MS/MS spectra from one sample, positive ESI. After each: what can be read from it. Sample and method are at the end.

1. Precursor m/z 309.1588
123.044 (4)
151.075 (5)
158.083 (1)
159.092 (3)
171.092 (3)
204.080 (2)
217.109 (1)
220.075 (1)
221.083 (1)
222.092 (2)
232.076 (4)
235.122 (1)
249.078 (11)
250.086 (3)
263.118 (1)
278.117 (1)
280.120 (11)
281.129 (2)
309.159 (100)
Likely formula C19H20N2O2 ([M+H]+, ion C19H21N2O2+). RT = 1.9 min

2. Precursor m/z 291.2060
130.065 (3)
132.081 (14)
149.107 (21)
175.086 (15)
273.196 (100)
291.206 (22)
Likely formula C17H26N2O2 ([M+H]+, ion C17H27N2O2+). Likely class: Pyridines and derivatives. RT = 2.0 min

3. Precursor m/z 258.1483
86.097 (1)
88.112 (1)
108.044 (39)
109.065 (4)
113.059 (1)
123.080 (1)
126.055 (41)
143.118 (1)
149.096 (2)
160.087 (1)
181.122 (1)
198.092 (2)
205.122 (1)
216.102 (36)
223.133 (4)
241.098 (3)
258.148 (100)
Likely formula C16H19NO2 ([M+H]+, ion C16H20NO2+). RT = 2.6 min

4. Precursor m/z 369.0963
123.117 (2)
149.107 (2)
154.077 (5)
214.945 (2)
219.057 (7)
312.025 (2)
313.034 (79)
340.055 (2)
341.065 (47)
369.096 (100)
Ion formula C20H17O7+; adduct and structure open. RT = 3.3 min

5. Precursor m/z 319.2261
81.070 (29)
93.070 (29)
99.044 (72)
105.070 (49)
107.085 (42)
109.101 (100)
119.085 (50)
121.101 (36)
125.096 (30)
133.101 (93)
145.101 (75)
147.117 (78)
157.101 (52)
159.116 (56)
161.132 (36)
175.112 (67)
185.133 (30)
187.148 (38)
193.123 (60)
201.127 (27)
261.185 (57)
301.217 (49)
Ion formula C20H31O3+; adduct and structure open. RT = 4.1 min

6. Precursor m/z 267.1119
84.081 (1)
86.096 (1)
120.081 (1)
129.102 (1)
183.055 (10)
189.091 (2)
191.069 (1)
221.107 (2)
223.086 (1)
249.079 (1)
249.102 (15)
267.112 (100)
Ion formula C16H15N2O2+; adduct and structure open. RT = 2.0 min

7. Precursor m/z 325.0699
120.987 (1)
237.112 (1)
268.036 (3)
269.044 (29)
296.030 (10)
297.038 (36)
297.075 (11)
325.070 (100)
Ion formula C18H13O6+; adduct and structure open. RT = 3.5 min

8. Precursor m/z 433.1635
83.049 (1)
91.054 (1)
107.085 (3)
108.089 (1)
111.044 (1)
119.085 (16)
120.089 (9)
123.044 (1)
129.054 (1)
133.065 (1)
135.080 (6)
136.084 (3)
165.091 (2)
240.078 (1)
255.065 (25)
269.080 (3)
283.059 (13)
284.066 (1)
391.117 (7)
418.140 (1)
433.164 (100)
Likely formula C26H24O6 ([M+H]+, ion C26H25O6+). RT = 4.6 min

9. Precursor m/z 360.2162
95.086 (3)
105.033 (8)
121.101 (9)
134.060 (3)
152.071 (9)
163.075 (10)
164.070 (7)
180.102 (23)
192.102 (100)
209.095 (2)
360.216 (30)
Ion formula C21H30NO4+; adduct and structure open. RT = 5.3 min

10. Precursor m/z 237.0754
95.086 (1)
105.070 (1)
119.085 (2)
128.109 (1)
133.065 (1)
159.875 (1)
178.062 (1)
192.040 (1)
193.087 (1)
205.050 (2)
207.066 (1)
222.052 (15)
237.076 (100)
Likely formula C12H12O5 ([M+H]+, ion C12H13O5+). RT = 3.0 min.
Possible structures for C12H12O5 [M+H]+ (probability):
  12% COc1c(O)c(C)c2oc(C)cc(=O)c2c1O
  5% Stellatin, COc1cc2oc(C)cc(=O)c2c(O)c1OC
  4% 4,5-dihydroxy-7-methoxy-3,6-dimethylchromen-2-one, COc1cc2oc(=O)c(C)c(O)c2c(O)c1C
  79% not listed

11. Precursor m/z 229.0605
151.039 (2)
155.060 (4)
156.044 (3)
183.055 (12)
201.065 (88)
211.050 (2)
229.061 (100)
Likely formula C12H8N2O3 ([M+H]+, ion C12H9N2O3+). RT = 2.6 min.
Possible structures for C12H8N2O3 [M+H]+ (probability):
  15% 1-hydroxy-9H-pyrido[3,4-b]indole-3-carboxylic acid, O=C(O)c1cc2c([nH]c3ccccc32)c(O)n1
  3% 4-oxo-1,5-dihydropyrido[3,2-b]indole-2-carboxylic acid, O=C(O)c1cc(=O)c2[nH]c3ccccc3c2[nH]1
  82% not listed

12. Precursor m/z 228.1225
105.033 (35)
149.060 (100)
Ion formula C11H18NO4+; adduct and structure open. Likely class: Benzene and substituted derivatives. RT = 2.7 min

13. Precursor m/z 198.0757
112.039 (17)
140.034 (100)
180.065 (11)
Likely formula C9H11NO4 ([M+H]+, ion C9H12NO4+). Likely class: Pyridines and derivatives. RT = 1.7 min.
Possible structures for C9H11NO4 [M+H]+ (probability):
  17% O=C(OCCCO)c1cccnc1O (in silico)
  83% not listed

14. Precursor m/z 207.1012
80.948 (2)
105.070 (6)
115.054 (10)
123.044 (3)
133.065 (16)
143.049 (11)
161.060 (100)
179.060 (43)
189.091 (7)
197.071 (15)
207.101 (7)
Ion formula C12H15O3+; adduct and structure open. RT = 3.4 min

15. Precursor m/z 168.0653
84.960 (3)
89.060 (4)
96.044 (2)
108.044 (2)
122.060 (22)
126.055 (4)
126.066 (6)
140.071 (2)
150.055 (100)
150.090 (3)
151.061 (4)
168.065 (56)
Likely formula C8H9NO3 ([M+H]+, ion C8H10NO3+). RT = 0.4 min.
Possible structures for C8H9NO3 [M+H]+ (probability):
  28% Pyridoxal, Cc1ncc(CO)c(C=O)c1O
  6% 3-(5-hydroxy-2-pyridinyl)propanoic acid, O=C(O)CCc1ccc(O)cn1
  6% 3-(3-hydroxy-2-pyridinyl)propanoic acid, O=C(O)CCc1ncccc1O
  60% not listed

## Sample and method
Species: Homo sapiens
MS platform: Q Exactive
Preparation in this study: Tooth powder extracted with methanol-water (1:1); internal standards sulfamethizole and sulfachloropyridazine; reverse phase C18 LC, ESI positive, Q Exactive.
Material: tooth powder
Extract: methanol-water (1:1)
Method: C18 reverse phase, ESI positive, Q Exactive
Clinical group: no disease reported
Study: phase2 1000 teeth
Keywords: Teeth, Stains
